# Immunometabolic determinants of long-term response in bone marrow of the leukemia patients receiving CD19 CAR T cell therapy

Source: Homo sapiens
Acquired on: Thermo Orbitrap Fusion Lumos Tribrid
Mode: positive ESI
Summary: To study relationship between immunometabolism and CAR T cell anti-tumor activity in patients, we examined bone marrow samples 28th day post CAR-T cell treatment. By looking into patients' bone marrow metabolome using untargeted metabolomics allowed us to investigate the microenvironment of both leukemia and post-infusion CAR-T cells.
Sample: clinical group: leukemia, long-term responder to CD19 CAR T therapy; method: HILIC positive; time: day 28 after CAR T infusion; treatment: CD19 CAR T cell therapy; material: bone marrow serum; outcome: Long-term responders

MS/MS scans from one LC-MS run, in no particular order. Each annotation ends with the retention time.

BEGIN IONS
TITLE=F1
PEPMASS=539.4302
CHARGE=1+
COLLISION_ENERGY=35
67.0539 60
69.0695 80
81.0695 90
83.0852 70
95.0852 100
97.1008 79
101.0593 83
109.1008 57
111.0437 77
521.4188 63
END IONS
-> Formula C32H58O6 ([M+H]+), rings plus double bonds: 4. No structure assigned. Retention 83 s.
Fragment ions: 67.0539 C5H7+ | 69.0695 C5H9+ | 81.0695 C6H9+ | 83.0852 C6H11+ | 95.0852 C7H11+ | 97.1008 C7H13+ | 101.0593 C5H9O2+ | 109.1008 C8H13+ | 111.0437 C6H7O2+ | 521.4188 C32H57O5+ (H2O lost)

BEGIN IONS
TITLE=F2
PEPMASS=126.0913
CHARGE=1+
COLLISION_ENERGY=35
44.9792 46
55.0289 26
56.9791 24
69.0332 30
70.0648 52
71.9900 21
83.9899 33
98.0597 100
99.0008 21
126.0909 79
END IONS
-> The ion is C7H12NO+. Possibly formed in the source. Confidence 0.94. Retention 101 s.
Fragment ions: 69.0332 C4H5O+ (C3H7N lost) | 70.0648 C4H8N+ (C3H4O lost) | 98.0597 C5H8NO+ (C2H4 lost) | 126.0909 C7H12NO+ precursor

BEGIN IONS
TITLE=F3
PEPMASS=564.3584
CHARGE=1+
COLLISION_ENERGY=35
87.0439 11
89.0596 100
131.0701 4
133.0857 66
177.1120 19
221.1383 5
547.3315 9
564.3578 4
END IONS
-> [M+NH4]+, C24H50O13, OCCOCCOCCOCCOCCOCCOCCOCCOCCOCCOCCOCCO, dodecaethylene glycol [level 2]. Compound class: Organic oxygen compounds / Organooxygen compounds. Retention 113 s.
Fragment ions: 87.0439 C4H7O2+ | 89.0596 C4H9O2+ | 131.0701 C6H11O3+ | 133.0857 C6H13O3+ | 177.1120 C8H17O4+ | 221.1383 C10H21O5+ | 547.3315 C24H51O13+ (NH3 lost) | 564.3578 C24H54NO13+ precursor

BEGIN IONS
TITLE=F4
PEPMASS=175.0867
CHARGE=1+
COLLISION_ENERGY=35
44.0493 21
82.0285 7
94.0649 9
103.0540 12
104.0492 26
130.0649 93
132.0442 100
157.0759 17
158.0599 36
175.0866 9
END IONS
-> The ion is C10H11N2O+. Possibly formed in the source. Confidence 1.00. Retention 87 s.
Fragment ions: 44.0493 C2H6N+ | 82.0285 C4H4NO+ (C6H7N lost) | 94.0649 C6H8N+ (C4H3NO lost) | 103.0540 C8H7+ (C2H4N2O lost) | 104.0492 C7H6N+ (C3H5NO lost) | 130.0649 C9H8N+ (CH3NO lost) | 132.0442 C8H6NO+ (C2H5N lost) | 157.0759 C10H9N2+ (H2O lost) | 158.0599 C10H8NO+ (NH3 lost) | 175.0866 C10H11N2O+ precursor

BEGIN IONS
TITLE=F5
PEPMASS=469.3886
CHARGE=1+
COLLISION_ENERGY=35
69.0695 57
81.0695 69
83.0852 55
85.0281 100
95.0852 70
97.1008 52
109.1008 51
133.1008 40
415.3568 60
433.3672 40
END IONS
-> Level 3: related to MG 24:1, with +CO (+27.9949 Da). 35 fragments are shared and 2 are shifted. Likely C28H52O5, observed as [M+H]+. The scaffold is a hypothesis. Retention 80 s.
Fragment ions: 69.0695 C5H9+ | 81.0695 C6H9+ | 83.0852 C6H11+ | 85.0281 C4H5O2+ | 95.0852 C7H11+ | 97.1008 C7H13+ | 109.1008 C8H13+ | 133.1008 C10H13+

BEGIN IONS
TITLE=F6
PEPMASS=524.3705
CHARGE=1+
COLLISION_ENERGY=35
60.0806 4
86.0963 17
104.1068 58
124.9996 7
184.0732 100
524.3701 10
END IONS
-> LPC 18:0, C26H54NO7P, [M+H]+; lysophosphatidylcholine by its class-specific fragments. Retention 103 s.
Fragment ions: 86.0963 C5H12N+ | 104.1068 C5H14NO+ | 124.9996 C2H6O4P+ | 184.0732 C5H15NO4P+ | 524.3701 C26H55NO7P+ precursor

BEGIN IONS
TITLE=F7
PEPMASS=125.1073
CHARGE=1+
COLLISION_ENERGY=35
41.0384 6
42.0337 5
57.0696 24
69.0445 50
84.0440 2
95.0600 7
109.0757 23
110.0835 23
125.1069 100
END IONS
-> The ion is C7H13N2+. Likely class: Azoles. Possibly formed in the source. Confidence 1.00. Retention 91 s.
Fragment ions: 41.0384 C3H5+ (C4H8N2 lost) | 42.0337 C2H4N+ (C5H9N lost) | 57.0696 C4H9+ (C3H4N2 lost) | 69.0445 C3H5N2+ (C4H8 lost) | 95.0600 C5H7N2+ (C2H6 lost) | 109.0757 C6H9N2+ (CH4 lost) | 125.1069 C7H13N2+ precursor

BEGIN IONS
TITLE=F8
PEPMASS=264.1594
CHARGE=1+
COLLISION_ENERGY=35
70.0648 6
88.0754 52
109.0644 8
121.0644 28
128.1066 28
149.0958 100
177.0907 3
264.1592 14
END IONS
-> The ion is C15H22NO3+. Likely class: Organooxygen compounds. Confidence 1.00. Retention 81 s.
Fragment ions: 70.0648 C4H8N+ | 88.0754 C4H10NO+ | 109.0644 C7H9O+ | 121.0644 C8H9O+ | 128.1066 C7H14NO+ | 149.0958 C10H13O+ | 264.1592 C15H22NO3+ precursor

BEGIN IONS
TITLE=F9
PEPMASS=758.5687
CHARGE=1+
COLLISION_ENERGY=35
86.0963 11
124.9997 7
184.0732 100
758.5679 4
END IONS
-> [M+H]+ of PC 34:2, C42H80NO8P. Confidence 0.97. Retention 116 s.
Fragment ions: 86.0963 C5H12N+ | 124.9997 C2H6O4P+ | 184.0732 C5H15NO4P+ | 758.5679 C42H81NO8P+ precursor

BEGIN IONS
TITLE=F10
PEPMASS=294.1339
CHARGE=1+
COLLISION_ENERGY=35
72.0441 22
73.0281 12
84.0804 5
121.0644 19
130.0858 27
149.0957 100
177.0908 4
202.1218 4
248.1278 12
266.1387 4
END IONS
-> Likely formula C15H19NO5 ([M+H]+, ion C15H20NO5+). Confidence 0.97. Retention 129 s.
Fragment ions: 72.0441 C3H6NO+ | 73.0281 C3H5O2+ | 84.0804 C5H10N+ | 121.0644 C8H9O+ | 130.0858 C6H12NO2+ | 149.0957 C10H13O+ | 202.1218 C13H16NO+ (C2H4O4 lost) | 248.1278 C14H18NO3+ (CH2O2 lost)

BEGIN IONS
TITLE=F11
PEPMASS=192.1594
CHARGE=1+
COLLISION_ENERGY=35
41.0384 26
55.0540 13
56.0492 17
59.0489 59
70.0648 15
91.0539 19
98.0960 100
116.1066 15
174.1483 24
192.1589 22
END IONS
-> [M+H]+, C9H21NO3, CC(O)CN(CC(C)O)CC(C)O, Triisopropanolamine [level 2]. Retention 120 s.
Fragment ions: 41.0384 C3H5+ | 55.0540 C4H7+ | 56.0492 C3H6N+ | 59.0489 C3H7O+ | 70.0648 C4H8N+ | 98.0960 C6H12N+ (C3H10O3 lost) | 116.1066 C6H14NO+ (C3H8O2 lost) | 174.1483 C9H20NO2+ (H2O lost) | 192.1589 C9H22NO3+ precursor

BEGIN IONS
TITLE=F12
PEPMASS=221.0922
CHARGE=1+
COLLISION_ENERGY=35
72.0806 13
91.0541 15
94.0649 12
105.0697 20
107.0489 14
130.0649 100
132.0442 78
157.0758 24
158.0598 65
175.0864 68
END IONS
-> Likely formula C11H12N2O3 ([M+H]+, ion C11H13N2O3+). Confidence 0.96. Retention 86 s.
Fragment ions: 91.0541 C7H7+ | 94.0649 C6H8N+ | 105.0697 C8H9+ | 107.0489 C7H7O+ | 130.0649 C9H8N+ (C2H5NO3 lost) | 132.0442 C8H6NO+ (C3H7NO2 lost) | 157.0758 C10H9N2+ (CH2O2 + H2O lost) | 158.0598 C10H8NO+ (CH5NO2 lost) | 175.0864 C10H11N2O+ (CH2O2 lost)
Structure candidates for C11H12N2O3 [M+H]+, most likely first: Oxindolylalanine, NC(CC1C(=O)Nc2ccccc21)C(=O)O, p=47% | O=C(O)C1CC2c3ccccc3NOC2N1, p=7% | O=C(O)C1CC2(O)c3ccccc3NC2N1, p=4% | O=C(O)C1NC2Nc3ccccc3C2C1O, p=4% | other, p=38%

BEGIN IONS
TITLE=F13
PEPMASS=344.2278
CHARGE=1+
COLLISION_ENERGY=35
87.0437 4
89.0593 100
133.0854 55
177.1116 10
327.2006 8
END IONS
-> [M+NH4]+ of C14H30O8: heptaethylene glycol, OCCOCCOCCOCCOCCOCCOCCO, or an isomer much like it. Likely class: Organooxygen compounds. Confidence 0.98. Retention 96 s.
Fragment ions: 89.0593 C4H9O2+ | 133.0854 C6H13O3+ | 177.1116 C8H17O4+ | 327.2006 C14H31O8+ (NH3 lost)
Structure candidates for C14H30O8 [M+NH4]+, most likely first: heptaethylene glycol, OCCOCCOCCOCCOCCOCCOCCO, p=48% | other, p=52%

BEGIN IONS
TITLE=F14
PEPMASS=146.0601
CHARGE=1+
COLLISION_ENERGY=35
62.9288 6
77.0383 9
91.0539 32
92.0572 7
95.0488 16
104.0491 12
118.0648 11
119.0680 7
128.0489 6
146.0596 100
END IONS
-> The ion is C9H8NO+. Likely class: Quinolines and derivatives. Confidence 1.00. Retention 141 s.
Fragment ions: 77.0383 C6H5+ (C3H3NO lost) | 91.0539 C7H7+ (C2HNO lost) | 104.0491 C7H6N+ (C2H2O lost) | 118.0648 C8H8N+ (CO lost) | 128.0489 C9H6N+ (H2O lost) | 146.0596 C9H8NO+ precursor

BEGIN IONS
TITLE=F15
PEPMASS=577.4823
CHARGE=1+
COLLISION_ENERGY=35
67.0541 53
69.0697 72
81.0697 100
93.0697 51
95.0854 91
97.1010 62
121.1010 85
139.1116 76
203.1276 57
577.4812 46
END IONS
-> The ion is C36H65O5+. Likely class: Fatty Acyls. Confidence 0.94. Retention 80 s.
Fragment ions: 67.0541 C5H7+ | 69.0697 C5H9+ | 81.0697 C6H9+ | 93.0697 C7H9+ | 95.0854 C7H11+ | 97.1010 C7H13+ | 121.1010 C9H13+ | 139.1116 C9H15O+ | 203.1276 C10H19O4+ | 577.4812 C36H65O5+ precursor

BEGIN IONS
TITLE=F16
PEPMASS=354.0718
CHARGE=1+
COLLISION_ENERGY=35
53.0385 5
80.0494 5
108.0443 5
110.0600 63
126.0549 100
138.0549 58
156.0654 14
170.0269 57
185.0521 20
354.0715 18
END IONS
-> [M+H]+ of C15H13F2N3O3S: 4'-O-Demethyl pantoprazole sulfide, COc1c(CSc2nc3ccc(OC(F)F)cc3[nH]2)[nH]ccc1=O, or an isomer much like it. Likely class: Benzimidazoles. Confidence 0.92. Retention 95 s.
Fragment ions: 53.0385 C4H5+ | 185.0521 C8H7F2N2O+ | 354.0715 C15H14F2N3O3S+ precursor
Structure candidates for C15H13F2N3O3S [M+H]+, most likely first: 4'-O-Demethyl pantoprazole sulfide, COc1c(CSc2nc3ccc(OC(F)F)cc3[nH]2)[nH]ccc1=O, p=35% | other, p=65%

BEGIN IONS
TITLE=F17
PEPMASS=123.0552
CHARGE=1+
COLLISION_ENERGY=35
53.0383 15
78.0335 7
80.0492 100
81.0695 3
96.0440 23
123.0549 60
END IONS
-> C6H6N2O, seen as [M+H]+. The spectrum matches Nicotinamide, NC(=O)c1cccnc1 (MSI level 2). Class: Organoheterocyclic compounds > Pyridines and derivatives. Retention 94 s.
Fragment ions: 53.0383 C4H5+ (C2H2N2O lost) | 78.0335 C5H4N+ (CH3NO lost) | 80.0492 C5H6N+ (HNCO lost) | 96.0440 C5H6NO+ (HCN lost) | 123.0549 C6H7N2O+ precursor

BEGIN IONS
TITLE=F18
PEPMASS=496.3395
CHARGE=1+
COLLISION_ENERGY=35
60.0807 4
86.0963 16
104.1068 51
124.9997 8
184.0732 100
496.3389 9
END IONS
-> [M+H]+ of LPC 16:0, C24H50NO7P (rule-based lipid annotation). Retention 102 s.
Fragment ions: 86.0963 C5H12N+ | 104.1068 C5H14NO+ | 124.9997 C2H6O4P+ | 184.0732 C5H15NO4P+ | 496.3389 C24H51NO7P+ precursor

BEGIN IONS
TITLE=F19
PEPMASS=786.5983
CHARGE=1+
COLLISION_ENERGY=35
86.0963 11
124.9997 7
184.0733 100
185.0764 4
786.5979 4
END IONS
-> Fragments are those of a phosphatidylcholine. Mass fits PC 36:2, C44H84NO8P, as [M+H]+. Sum composition; the individual chains are not resolved. Retention 100 s.
Fragment ions: 86.0963 C5H12N+ | 124.9997 C2H6O4P+ | 184.0733 C5H15NO4P+ | 786.5979 C44H85NO8P+ precursor

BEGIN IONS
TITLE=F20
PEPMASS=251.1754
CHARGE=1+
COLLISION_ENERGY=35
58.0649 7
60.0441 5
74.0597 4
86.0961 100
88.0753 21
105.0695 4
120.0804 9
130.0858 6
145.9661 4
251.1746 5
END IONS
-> Level 2: Lidocaine-N-Oxide | C14H22N2O2 | [M+H]+ | CC[N+]([O-])(CC)CC(=O)Nc1c(C)cccc1C. Belongs to Carboxylic acids and derivatives. Retention 130 s.
Fragment ions: 58.0649 C3H8N+ | 60.0441 C2H6NO+ | 74.0597 C3H8NO+ | 86.0961 C5H12N+ | 88.0753 C4H10NO+ | 105.0695 C8H9+ | 120.0804 C8H10N+ | 130.0858 C6H12NO2+ | 251.1746 C14H23N2O2+ precursor

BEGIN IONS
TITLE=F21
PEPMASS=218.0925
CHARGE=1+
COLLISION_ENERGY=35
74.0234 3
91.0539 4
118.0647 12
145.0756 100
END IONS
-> Likely formula C11H11N3O2 ([M+H]+, ion C11H12N3O2+). Confidence 0.84. Retention 95 s.
Fragment ions: 118.0647 C8H8N+ | 145.0756 C9H9N2+ (C2H3NO2 lost)

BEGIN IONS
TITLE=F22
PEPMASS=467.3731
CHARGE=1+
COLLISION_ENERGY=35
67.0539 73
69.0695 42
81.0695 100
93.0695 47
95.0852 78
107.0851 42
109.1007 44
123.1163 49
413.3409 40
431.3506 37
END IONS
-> The ion is C28H51O5+. Confidence 0.99. Retention 82 s.
Fragment ions: 67.0539 C5H7+ | 69.0695 C5H9+ | 81.0695 C6H9+ | 93.0695 C7H9+ | 95.0852 C7H11+ | 107.0851 C8H11+ | 109.1007 C8H13+ | 123.1163 C9H15+ | 413.3409 C28H45O2+ (3 H2O lost) | 431.3506 C28H47O3+ (2 H2O lost)

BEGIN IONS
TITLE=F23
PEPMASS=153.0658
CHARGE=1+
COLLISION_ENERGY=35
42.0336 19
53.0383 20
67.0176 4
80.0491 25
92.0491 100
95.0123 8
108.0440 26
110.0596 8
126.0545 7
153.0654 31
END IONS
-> [M+H]+ of C7H8N2O2; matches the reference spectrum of c1cc(=O)c(C(=N)O)cn1C. Class: Pyridines and derivatives. Retention 119 s.
Fragment ions: 42.0336 C2H4N+ | 53.0383 C4H5+ | 67.0176 C4H3O+ (C3H6N2O lost) | 80.0491 C5H6N+ (C2H3NO2 lost) | 92.0491 C6H6N+ (CH3NO2 lost) | 95.0123 C5H3O2+ (C2H6N2 lost) | 108.0440 C6H6NO+ (CH3NO lost) | 153.0654 C7H9N2O2+ precursor

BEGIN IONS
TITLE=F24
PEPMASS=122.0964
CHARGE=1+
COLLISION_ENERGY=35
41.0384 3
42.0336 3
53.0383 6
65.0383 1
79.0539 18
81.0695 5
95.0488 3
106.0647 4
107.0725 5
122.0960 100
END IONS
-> The ion is C8H12N+. Likely class: Pyridines and derivatives. Confidence 1.00. Retention 79 s.
Fragment ions: 41.0384 C3H5+ (C5H7N lost) | 42.0336 C2H4N+ (C6H8 lost) | 53.0383 C4H5+ (C4H7N lost) | 65.0383 C5H5+ (C3H7N lost) | 79.0539 C6H7+ (C2H5N lost) | 81.0695 C6H9+ (C2H3N lost) | 106.0647 C7H8N+ (CH4 lost) | 107.0725 C7H9N+• | 122.0960 C8H12N+ precursor

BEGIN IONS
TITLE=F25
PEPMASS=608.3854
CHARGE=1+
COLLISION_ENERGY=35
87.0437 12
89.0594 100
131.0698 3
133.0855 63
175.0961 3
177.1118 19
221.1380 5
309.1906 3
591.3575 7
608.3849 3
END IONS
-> C26H54O14, [M+NH4]+: HO-PEG13-OH or an isomer (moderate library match). OCCOCCOCCOCCOCCOCCOCCOCCOCCOCCOCCOCCOCCO. Retention 116 s.
Fragment ions: 87.0437 C4H7O2+ | 89.0594 C4H9O2+ | 133.0855 C6H13O3+ | 177.1118 C8H17O4+ | 221.1380 C10H21O5+ | 309.1906 C14H29O7+ | 608.3849 C26H58NO14+ precursor

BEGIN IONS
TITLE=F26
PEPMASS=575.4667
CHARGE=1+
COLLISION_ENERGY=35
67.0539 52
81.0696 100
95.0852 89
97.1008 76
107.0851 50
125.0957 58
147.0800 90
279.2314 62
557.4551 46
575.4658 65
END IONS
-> Best ion formula, uncertain: C36H63O5+. Confidence 0.73. Retention 80 s.
Fragment ions: 67.0539 C5H7+ | 81.0696 C6H9+ | 95.0852 C7H11+ | 97.1008 C7H13+ | 107.0851 C8H11+ | 125.0957 C8H13O+ | 147.0800 C10H11O+ | 279.2314 C18H31O2+ | 557.4551 C36H61O4+ (H2O lost) | 575.4658 C36H63O5+ precursor
